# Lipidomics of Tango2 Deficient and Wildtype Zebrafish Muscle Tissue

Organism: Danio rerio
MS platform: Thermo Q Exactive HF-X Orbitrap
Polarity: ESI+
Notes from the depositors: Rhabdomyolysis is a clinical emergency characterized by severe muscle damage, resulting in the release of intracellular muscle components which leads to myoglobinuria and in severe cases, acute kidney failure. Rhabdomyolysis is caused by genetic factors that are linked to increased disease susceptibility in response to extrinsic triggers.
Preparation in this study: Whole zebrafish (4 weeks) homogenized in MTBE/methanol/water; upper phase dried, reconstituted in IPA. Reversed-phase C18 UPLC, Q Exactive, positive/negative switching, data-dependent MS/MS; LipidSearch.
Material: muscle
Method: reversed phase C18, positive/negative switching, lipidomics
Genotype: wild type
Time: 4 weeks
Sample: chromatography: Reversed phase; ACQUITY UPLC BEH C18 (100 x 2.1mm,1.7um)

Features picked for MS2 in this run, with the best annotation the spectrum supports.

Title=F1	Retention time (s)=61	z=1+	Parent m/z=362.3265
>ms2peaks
362.3267 <100> C20H44NO4+ (precursor); 120.1022 <12> C5H14NO2+; 102.0919 <3> C5H12NO+; 75.0447 <2> C3H7O2+; 318.3013 <2> C18H40NO3+ loss of C2H4O; 57.0706 <1> C4H9+;
88.0763 <1> C4H10NO+; 132.1022 <1> C6H14NO2+; 71.0861 <1> C5H11+; 58.0658 <1> C3H8N+; 85.1019 <1> C6H13+
//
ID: Ion formula C20H44NO4+; adduct and structure open. Likely class: Organonitrogen compounds.

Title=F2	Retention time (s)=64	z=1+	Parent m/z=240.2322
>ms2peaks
240.2323 <100> C15H30NO+ (precursor); 183.1746 <3> C12H23O+ loss of C3H7N; 95.0860 <1> C7H11+; 57.0706 <1> C4H9+; 58.0659 <1> C3H8N+; 109.1015 <1> C8H13+;
71.0862 <1> C5H11+; 85.1019 <1> C6H13+; 216.9012 <1>; 83.0861 <1> C6H11+; 81.0704 <1> C6H9+
//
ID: Ion formula C15H30NO+; adduct and structure open.

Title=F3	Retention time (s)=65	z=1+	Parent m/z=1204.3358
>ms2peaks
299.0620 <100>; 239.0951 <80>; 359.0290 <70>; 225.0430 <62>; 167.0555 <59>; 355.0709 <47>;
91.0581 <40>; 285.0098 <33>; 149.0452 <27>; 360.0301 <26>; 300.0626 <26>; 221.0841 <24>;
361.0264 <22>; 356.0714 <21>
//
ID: No annotation.

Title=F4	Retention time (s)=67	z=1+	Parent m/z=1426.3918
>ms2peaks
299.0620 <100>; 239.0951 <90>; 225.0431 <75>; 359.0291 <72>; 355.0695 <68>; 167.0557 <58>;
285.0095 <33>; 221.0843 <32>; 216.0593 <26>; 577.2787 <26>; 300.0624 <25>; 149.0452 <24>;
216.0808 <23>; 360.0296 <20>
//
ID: Not annotated.

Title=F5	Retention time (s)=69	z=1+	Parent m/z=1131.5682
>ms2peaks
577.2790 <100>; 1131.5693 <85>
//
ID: Unknown.

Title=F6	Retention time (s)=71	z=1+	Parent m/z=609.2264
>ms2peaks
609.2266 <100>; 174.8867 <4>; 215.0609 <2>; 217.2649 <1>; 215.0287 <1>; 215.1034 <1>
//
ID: Unknown.

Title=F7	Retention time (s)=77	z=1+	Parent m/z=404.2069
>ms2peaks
105.0704 <100> C8H9+; 121.0650 <43> C8H9O+; 216.1622 <42>; 272.0974 <19>; 69.0339 <12> C4H5O+; 271.0925 <10>;
147.0650 <9> C6H11O4+; 119.0495 <9> C8H7O+; 82.9551 <4>; 315.6584 <4>
//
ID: C22H30NO6+; most likely C22H26O6 as [M+NH4]+. No structure assigned.
Possible structures for C22H26O6 [M+NH4]+ (probability): Cc1ccc(C2OC3COC(c4ccc(C)cc4)OC3C(C(O)CO)O2)cc1 47%; Cc1ccc(C2OCC(C(O)C(O)C3COC(c4ccc(C)cc4)O3)O2)cc1 9%; Cc1ccccc1C1OC2COC(c3ccccc3C)OC2C(C(O)CO)O1 4%; Cc1ccc(C2OCC(C3OC(c4ccc(C)cc4)OC3C(O)CO)O2)cc1 3%; other 37%

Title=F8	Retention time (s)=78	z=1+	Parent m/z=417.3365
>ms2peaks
399.3263 <100> C27H43O2+ loss of H2O; 417.3366 <46> C27H45O3+ (precursor); 159.1172 <24> C12H15+; 145.1013 <20> C11H13+; 305.2481 <17> C20H33O2+; 109.1018 <16> C8H13+;
147.1172 <15> C11H15+; 107.0861 <14> C8H11+; 213.1641 <13> C16H21+; 199.1483 <12> C15H19+; 173.1327 <12> C13H17+; 95.0862 <11> C7H11+;
161.1326 <10> C12H17+; 255.2109 <10> C19H27+
//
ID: Ion formula C27H45O3+; adduct and structure open. Likely class: Steroids and steroid derivatives. May be an in-source fragment.
